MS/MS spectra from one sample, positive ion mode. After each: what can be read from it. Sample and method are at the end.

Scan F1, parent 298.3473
strong (>30%): 298.3477 [precursor]
medium (5-30%): 74.0956 [C4H12N+]
weak (<5%): 184.0750 58.0637 95.0884 57.0700 [C4H9+] 130.0627 149.1348 198.0883 70.0724 186.1313 172.0762 92.0479 96.9223
ID: The ion is C20H44N+. Likely class: Organonitrogen compounds. (p = 0.99). Observed at 1034 s.

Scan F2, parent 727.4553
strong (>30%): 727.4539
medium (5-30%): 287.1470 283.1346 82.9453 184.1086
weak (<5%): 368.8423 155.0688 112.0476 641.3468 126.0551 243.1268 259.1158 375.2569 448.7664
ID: Unassigned. Observed at 1041 s.

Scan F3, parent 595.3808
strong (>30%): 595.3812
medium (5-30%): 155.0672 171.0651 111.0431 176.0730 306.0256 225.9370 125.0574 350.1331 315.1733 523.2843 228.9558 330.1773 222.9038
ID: Unassigned. Observed at 1038 s.

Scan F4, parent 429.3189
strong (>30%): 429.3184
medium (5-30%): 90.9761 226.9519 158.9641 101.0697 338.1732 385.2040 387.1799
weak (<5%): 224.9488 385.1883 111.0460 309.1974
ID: Not annotated. Observed at 1078 s.

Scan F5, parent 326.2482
strong (>30%): 326.2482 [precursor] 172.0757 [C11H10NO+ (C11H22 lost)]
medium (5-30%): 159.0678 [C10H9NO+•] 173.0807
weak (<5%): 145.0527 144.0442 [C9H6NO+ (C13H26 lost)] 130.0651 [C9H8N+ (C13H24O lost)] 160.0726
ID: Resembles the [M+H]+ spectrum of Evocarpine (CCCCC=CCCCCCCCc1cc(=O)c2ccccc2n1C, m/z 340.2635); the precursor differs by -CH2. Ion C22H32NO+, neutral C22H31NO. Probably one CH2 fewer (demethylated form or lower homolog); the site is not known. The formula is firmer than the structure. Observed at 1030 s.

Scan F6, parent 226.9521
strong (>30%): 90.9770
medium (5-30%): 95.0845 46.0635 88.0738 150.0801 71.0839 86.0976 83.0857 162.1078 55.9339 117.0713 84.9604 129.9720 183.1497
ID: No confident match or formula. Observed at 1052 s.

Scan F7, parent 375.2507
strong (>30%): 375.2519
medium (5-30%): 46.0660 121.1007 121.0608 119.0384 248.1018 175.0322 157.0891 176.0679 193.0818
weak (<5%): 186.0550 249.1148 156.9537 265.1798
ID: Unassigned. Observed at 1042 s.

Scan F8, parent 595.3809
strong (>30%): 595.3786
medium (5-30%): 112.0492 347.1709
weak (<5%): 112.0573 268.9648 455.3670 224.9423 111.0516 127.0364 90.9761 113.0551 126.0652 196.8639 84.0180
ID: Unknown. Observed at 1043 s.

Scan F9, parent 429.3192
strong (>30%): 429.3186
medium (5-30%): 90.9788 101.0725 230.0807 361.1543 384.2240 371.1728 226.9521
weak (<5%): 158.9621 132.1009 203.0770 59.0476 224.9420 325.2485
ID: No confident match or formula. Observed at 1061 s.

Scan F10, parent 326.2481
strong (>30%): 326.2486 [precursor] 172.0757 [C11H10NO+ (C11H22 lost)]
medium (5-30%): 159.0677 [C10H9NO+•] 173.0795 145.0530
weak (<5%): 130.0658 [C9H8N+ (C13H24O lost)]
ID: Likely formula C22H31NO ([M+H]+, ion C22H32NO+). Likely class: Quinolines and derivatives. (p = 0.95). Observed at 1030 s.
Chance of each structure for C22H31NO [M+H]+: 2-[(E)-tridec-4-enyl]-1H-quinolin-4-one, CCCCCCCCC=CCCCc1cc(=O)c2ccccc2[nH]1: 30% | none of these: 70%

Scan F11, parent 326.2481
strong (>30%): 326.2486 [precursor] 172.0760 [C11H10NO+ (C11H22 lost)]
medium (5-30%): 159.0681 [C10H9NO+•] 173.0803
weak (<5%): 145.0520 186.0913 [C12H12NO+ (C10H20 lost)]
ID: Likely formula C22H31NO ([M+H]+, ion C22H32NO+). Likely class: Quinolines and derivatives. (p = 0.95). Observed at 1031 s.
Chance of each structure for C22H31NO [M+H]+: 2-[(E)-tridec-4-enyl]-1H-quinolin-4-one, CCCCCCCCC=CCCCc1cc(=O)c2ccccc2[nH]1: 30% | none of these: 70%

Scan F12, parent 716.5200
strong (>30%): 575.5021 [C37H67O4+ (C2H8NO4P lost)] 576.5060
medium (5-30%): 95.0867 577.5183 [C37H69O4+ (C2H6NO4P lost)] 55.0533 [C4H7+] 155.0102 [C3H8O5P+] 83.0850 [C6H11+] 339.2886 [C21H39O3+] 131.0714 69.0676 81.0696 [C6H9+] 184.9898 434.9335 601.7346
ID: phosphatidylethanolamine; PE 34:2; C39H74NO8P; [M+H]+. Sum composition; the individual chains are not resolved. Observed at 1049 s.

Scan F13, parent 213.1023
strong (>30%): 169.0755 [C11H9N2+ (C2H4O lost)] 213.1013 [precursor] 170.0839 [C11H10N2+•] 144.0809 [C10H10N+ (C3H3NO lost)]
medium (5-30%): 168.0659 128.0491 [C9H6N+ (C4H7NO lost)] 118.0656 [C8H8N+ (C5H5NO lost)] 198.0810 86.0951 179.0586 140.0476 115.0524 130.0597 156.0674
ID: Likely formula C13H12N2O ([M+H]+, ion C13H13N2O+). (p = 1.00). Observed at 1064 s.
Chance of each structure for C13H12N2O [M+H]+: Harmine, COc1ccc2c(c1)[nH]c1c(C)nccc12: 11% | 6-Methoxyharman, COc1ccc2[nH]c3c(C)nccc3c2c1: 4% | 7-methoxy-1-methyl-2H-pyrido[3,4-b]indole, COc1ccc2c3cc[nH]c(C)c-3nc2c1: 4% | none of these: 81%

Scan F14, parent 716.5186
strong (>30%): 575.5024 [C37H67O4+ (C2H8NO4P lost)] 69.0691 [C5H9+] 83.0856 [C6H11+]
medium (5-30%): 576.5049 121.1030 265.2554 99.0434 [C5H7O2+] 95.0847 [C7H11+] 577.5226 342.8545 355.0807 67.0531 672.4927 90.9762
ID: PE 34:2, C39H74NO8P, [M+H]+; phosphatidylethanolamine by its class-specific fragments. Only the total of carbons and double bonds is known. Observed at 1048 s.

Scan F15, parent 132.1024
strong (>30%): 86.0958 [C5H12N+ (CH2O2 lost)]
medium (5-30%): 68.0565 69.0709 [C5H9+ (CH5NO2 lost)] 107.9424
weak (<5%): 62.9293
ID: Likely formula C6H13NO2 ([M+H]+, ion C6H14NO2+). (p = 0.90). Observed at 1062 s.
Chance of each structure for C6H13NO2 [M+H]+: Leucine, CC(C)CC(N)C(=O)O: 37% | Norleucine, CCCCC(N)C(=O)O: 5% | none of these: 58%

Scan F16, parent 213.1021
strong (>30%): 213.1027 [precursor] 198.0786 [C12H10N2O+•] 169.0769 [C11H9N2+ (C2H4O lost)] 170.0837 [C11H10N2+•]
medium (5-30%): 144.0803 [C10H10N+ (C3H3NO lost)] 70.0649 168.0662 93.0564 [C6H7N+•] 167.0576 83.0841 183.0864
weak (<5%): 155.0608 [C10H7N2+ (C3H6O lost)]
ID: Putatively Harmine (C13H12N2O, [M+H]+): COc1ccc2c(c1)[nH]c1c(C)nccc12 No standard was run, so an isomer is possible. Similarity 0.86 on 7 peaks. Observed at 1035 s.

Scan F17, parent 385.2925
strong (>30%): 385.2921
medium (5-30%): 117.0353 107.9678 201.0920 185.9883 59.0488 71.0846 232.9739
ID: Not annotated. Observed at 1062 s.

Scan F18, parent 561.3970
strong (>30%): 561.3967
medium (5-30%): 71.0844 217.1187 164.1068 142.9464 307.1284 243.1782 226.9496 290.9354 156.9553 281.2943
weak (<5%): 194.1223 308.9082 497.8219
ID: Unassigned. Observed at 1061 s.

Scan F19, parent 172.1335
strong (>30%): 109.1019 [C8H13+ (CH5NO2 lost)] 67.0537 [C5H7+ (C4H11NO2 lost)]
medium (5-30%): 81.0695 [C6H9+ (C3H9NO2 lost)] 55.0535 [C4H7+ (C5H11NO2 lost)] 155.1071 [C9H15O2+ (NH3 lost)] 95.0868 83.0847 [C6H11+ (C3H7NO2 lost)] 69.0699 [C5H9+ (C4H9NO2 lost)] 59.0493 [C3H7O+ (C6H11NO lost)] 57.0685 119.0846 79.0538 [C6H7+ (C3H11NO2 lost)] 85.0639 [C5H9O+ (C4H9NO lost)] 72.0436
ID: The ion is C9H18NO2+. (p = 1.00). Observed at 1070 s.

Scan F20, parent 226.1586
strong (>30%): 226.1588 [precursor]
medium (5-30%): 134.0961 [C9H12N+ (C7H8 lost)] 106.0653 [C7H8N+ (C9H12 lost)] 135.1012 90.9767 94.0657 [C6H8N+ (C10H12 lost)] 93.0686 65.0380 [C5H5+ (C11H15N lost)] 91.0541 [C7H7+ (C9H13N lost)] 170.0976 [C12H12N+ (C4H8 lost)] 98.9459 108.0871 83.0896 169.0937
ID: The ion is C16H20N+. (p = 0.99). Observed at 1036 s.

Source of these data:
Sample origin: Pseudomonas aeruginosa
Instrument: timsTOF Pro
Preparation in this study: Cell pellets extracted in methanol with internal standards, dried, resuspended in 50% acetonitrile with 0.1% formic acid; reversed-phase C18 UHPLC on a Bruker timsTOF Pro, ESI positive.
Sample: method: reversed-phase C18 LC-MS, ESI positive, timsTOF Pro; strain: isolate Psae1439; medium: LB medium; extract: methanol; time: grown to OD600 about 2; material: bacterial cell pellet
Title: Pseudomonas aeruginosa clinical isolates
